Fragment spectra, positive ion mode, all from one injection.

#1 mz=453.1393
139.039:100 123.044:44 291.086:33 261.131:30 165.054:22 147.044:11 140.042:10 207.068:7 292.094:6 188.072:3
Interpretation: Likely formula C21H24O11 ([M+H]+, ion C21H25O11+). Estimated probability 0.98. Eluted at 60 s.
Annotated peaks: m/z 123.044 C7H7O2+; m/z 139.039 C7H7O3+; m/z 147.044 C9H7O2+; m/z 165.054 C9H9O3+; m/z 291.086 C15H15O6+
Ranked candidates for C21H24O11 [M+H]+: Catechin 7-O-glucopyranoside, OCC1OC(Oc2cc(O)c3c(c2)OC(c2ccc(O)c(O)c2)C(O)C3)C(O)C(O)C1O 50%; Catechin-5-O-glucoside, OCC1OC(Oc2cc(O)cc3c2CC(O)C(c2ccc(O)c(O)c2)O3)C(O)C(O)C1O 17%; Catechin 4'-O-glucopyranoside, OCC1OC(Oc2ccc(C3Oc4cc(O)cc(O)c4CC3O)cc2O)C(O)C(O)C1O 7%; Catechin 3'-glucoside, OCC1OC(Oc2cc(C3Oc4cc(O)cc(O)c4CC3O)ccc2O)C(O)C(O)C1O 5%; not listed 21%

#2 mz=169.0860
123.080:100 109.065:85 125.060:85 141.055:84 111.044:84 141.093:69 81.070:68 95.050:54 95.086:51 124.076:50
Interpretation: Composition C9H13O3+; not identified further. Estimated probability 1.00. Eluted at 43 s.
Annotated peaks: m/z 81.070 C6H9+ (C3H4O3 lost); m/z 95.050 C6H7O+ (C3H6O2 lost); m/z 95.086 C7H11+ (C2H2O3 lost); m/z 109.065 C7H9O+ (C2H4O2 lost); m/z 111.044 C6H7O2+ (C3H6O lost); m/z 123.080 C8H11O+ (CH2O2 lost); m/z 125.060 C7H9O2+ (C2H4O lost); m/z 141.055 C7H9O3+ (C2H4 lost)

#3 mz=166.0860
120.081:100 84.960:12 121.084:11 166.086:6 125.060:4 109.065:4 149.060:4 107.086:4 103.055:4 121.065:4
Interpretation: Composition C9H12NO2+; not identified further. Estimated probability 1.00. Eluted at 48 s.
Annotated peaks: m/z 107.086 C8H11+ (CHNO2 lost); m/z 109.065 C7H9O+ (C2H3NO lost); m/z 120.081 C8H10N+ (CH2O2 lost); m/z 125.060 C7H9O2+ (C2H3N lost); m/z 149.060 C9H9O2+ (NH3 lost); m/z 166.086 C9H12NO2+ precursor

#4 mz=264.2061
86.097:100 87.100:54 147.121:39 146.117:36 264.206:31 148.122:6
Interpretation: No annotation. Eluted at 65 s.

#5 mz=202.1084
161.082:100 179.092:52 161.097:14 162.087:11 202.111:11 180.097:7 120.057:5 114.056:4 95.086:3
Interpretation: Composition C10H12N5+; not identified further. Estimated probability 0.99. Eluted at 13 s.
Annotated peaks: m/z 120.057 C6H6N3+ (C4H6N2 lost); m/z 161.082 C8H9N4+ (C2H3N lost); m/z 202.111 C10H12N5+ precursor

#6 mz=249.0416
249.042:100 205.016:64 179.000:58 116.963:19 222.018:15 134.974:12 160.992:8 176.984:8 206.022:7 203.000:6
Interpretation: Unknown. Eluted at 39 s.

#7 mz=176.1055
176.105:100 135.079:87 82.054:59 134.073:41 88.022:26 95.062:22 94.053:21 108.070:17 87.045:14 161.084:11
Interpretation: Not annotated. Eluted at 10 s.

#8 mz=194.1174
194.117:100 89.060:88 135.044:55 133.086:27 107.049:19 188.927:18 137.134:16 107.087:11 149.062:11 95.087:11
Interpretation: Composition C11H16NO2+; not identified further. Estimated probability 0.99. Eluted at 6 s.
Annotated peaks: m/z 107.049 C7H7O+ (C4H9NO lost); m/z 135.044 C8H7O2+ (C3H9N lost); m/z 194.117 C11H16NO2+ precursor

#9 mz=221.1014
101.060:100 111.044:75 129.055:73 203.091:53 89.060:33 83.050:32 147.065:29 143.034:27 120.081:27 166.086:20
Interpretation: C9H17O6+ fits the precursor and fragments; [M+H]+ of C9H16O6. Structure not assigned. Eluted at 65 s.
Annotated peaks: m/z 83.050 C5H7O+; m/z 89.060 C4H9O2+; m/z 101.060 C5H9O2+; m/z 111.044 C6H7O2+; m/z 129.055 C6H9O3+ (C3H8O3 lost); m/z 143.034 C6H7O4+ (C3H10O2 lost); m/z 147.065 C6H11O4+ (C3H6O2 lost); m/z 203.091 C9H15O5+ (H2O lost)

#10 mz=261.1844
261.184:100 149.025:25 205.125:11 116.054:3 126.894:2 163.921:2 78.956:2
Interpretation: Not annotated. Eluted at 30 s.

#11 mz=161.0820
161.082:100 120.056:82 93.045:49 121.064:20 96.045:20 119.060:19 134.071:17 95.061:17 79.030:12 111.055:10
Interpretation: Composition C8H9N4+; not identified further. Estimated probability 0.97. Eluted at 17 s.
Annotated peaks: m/z 79.030 C4H3N2+ (C4H6N2 lost); m/z 93.045 C5H5N2+ (C3H4N2 lost); m/z 95.061 C5H7N2+ (C3H2N2 lost); m/z 119.060 C7H7N2+ (CH2N2 lost); m/z 120.056 C6H6N3+ (C2H3N lost); m/z 121.064 C6H7N3+•; m/z 134.071 C7H8N3+ (HCN lost); m/z 161.082 C8H9N4+ precursor

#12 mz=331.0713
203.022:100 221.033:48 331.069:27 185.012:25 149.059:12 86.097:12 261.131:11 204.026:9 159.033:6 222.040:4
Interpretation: No confident match or formula. Eluted at 52 s.

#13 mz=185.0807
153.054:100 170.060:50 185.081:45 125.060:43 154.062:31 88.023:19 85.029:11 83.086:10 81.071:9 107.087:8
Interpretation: Likely formula C9H12O4 ([M+H]+, ion C9H13O4+). Estimated probability 0.99. Eluted at 10 s.
Annotated peaks: m/z 83.086 C6H11+; m/z 85.029 C4H5O2+; m/z 125.060 C7H9O2+ (C2H4O2 lost); m/z 153.054 C8H9O3+ (CH4O lost); m/z 154.062 C8H10O3+•; m/z 185.081 C9H13O4+ precursor

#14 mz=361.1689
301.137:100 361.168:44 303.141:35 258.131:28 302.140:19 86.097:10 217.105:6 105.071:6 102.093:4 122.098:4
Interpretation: Not annotated. Eluted at 46 s.

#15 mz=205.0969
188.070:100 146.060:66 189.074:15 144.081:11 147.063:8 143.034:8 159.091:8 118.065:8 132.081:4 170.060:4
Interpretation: [M+H]+ of Tryptophan (C11H12N2O2); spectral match. OC(=O)C(N)Cc1c[nH]c2ccccc12 Ambiguous: O=C(O)CNCc1c[nH]c2ccccc12 fits too. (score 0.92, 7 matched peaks). Eluted at 65 s.
Annotated peaks: m/z 118.065 C8H8N+ (C3H5NO2 lost); m/z 132.081 C9H10N+ (C2H3NO2 lost); m/z 144.081 C10H10N+ (CH3NO2 lost); m/z 146.060 C9H8NO+ (C2H5NO lost); m/z 159.091 C10H11N2+ (CH2O2 lost); m/z 170.060 C11H8NO+ (H2O + NH3 lost); m/z 188.070 C11H10NO2+ (NH3 lost)

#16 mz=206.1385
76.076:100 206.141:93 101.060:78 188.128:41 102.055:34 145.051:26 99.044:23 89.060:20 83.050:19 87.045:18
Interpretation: Unknown. Eluted at 41 s.

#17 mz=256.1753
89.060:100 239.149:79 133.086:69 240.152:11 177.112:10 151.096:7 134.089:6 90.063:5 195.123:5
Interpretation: pentaethylene glycol, OCCOCCOCCOCCOCCO; C10H22O6, [M+NH4]+. No standard was run. Estimated probability 0.91. Eluted at 47 s.
Annotated peaks: m/z 89.060 C4H9O2+; m/z 151.096 C6H15O4+; m/z 177.112 C8H17O4+ (C2H9NO2 lost); m/z 195.123 C8H19O5+ (C2H7NO lost); m/z 239.149 C10H23O6+ (NH3 lost)
Ranked candidates for C10H22O6 [M+NH4]+: pentaethylene glycol, OCCOCCOCCOCCOCCO 91%; not listed 9%

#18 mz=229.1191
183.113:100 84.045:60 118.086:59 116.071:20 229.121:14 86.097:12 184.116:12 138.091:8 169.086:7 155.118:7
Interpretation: [M+H]+ of C10H16N2O4. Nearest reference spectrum Pyroglutamylvaline, CC(C)C(NC(=O)C1CCC(=O)N1)C(=O)O; the fit is partial, so an isomer is as likely. Eluted at 62 s.
Annotated peaks: m/z 84.045 C4H6NO+; m/z 86.097 C5H12N+; m/z 116.071 C5H10NO2+; m/z 118.086 C5H12NO2+; m/z 138.091 C8H12NO+ (C2H5NO3 lost); m/z 155.118 C8H15N2O+ (C2H2O3 lost); m/z 183.113 C9H15N2O2+ (CH2O2 lost); m/z 229.121 C10H17N2O4+ precursor

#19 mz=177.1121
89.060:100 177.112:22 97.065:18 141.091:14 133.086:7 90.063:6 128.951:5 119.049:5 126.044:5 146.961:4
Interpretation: Composition C8H17O4+; not identified further. Estimated probability 1.00. Eluted at 38 s.
Annotated peaks: m/z 89.060 C4H9O2+ (C4H8O2 lost); m/z 97.065 C6H9O+ (C2H8O3 lost); m/z 141.091 C8H13O2+ (2 H2O lost); m/z 177.112 C8H17O4+ precursor

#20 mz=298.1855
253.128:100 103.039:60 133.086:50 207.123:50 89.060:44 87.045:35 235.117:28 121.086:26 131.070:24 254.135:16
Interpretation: Likely formula C12H24O7 ([M+NH4]+, ion C12H28NO7+). Estimated probability 0.96. Eluted at 68 s.
Annotated peaks: m/z 87.045 C4H7O2+; m/z 89.060 C4H9O2+; m/z 103.039 C4H7O3+; m/z 121.086 C5H13O3+; m/z 131.070 C6H11O3+; m/z 207.123 C9H19O5+ (C3H9NO2 lost); m/z 235.117 C10H19O6+ (C2H9NO lost); m/z 253.128 C10H21O7+ (C2H7N lost)
Ranked candidates for C12H24O7 [M+NH4]+: CCOC(=O)COCCOCCOCCOCCO 48%; not listed 52%

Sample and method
Listed for the study as a whole: Homo sapiens, environmental samples
Instrument: Orbitrap (Q-Exactive)
Preparation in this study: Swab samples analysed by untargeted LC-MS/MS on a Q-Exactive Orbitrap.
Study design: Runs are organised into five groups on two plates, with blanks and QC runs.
Material: swab
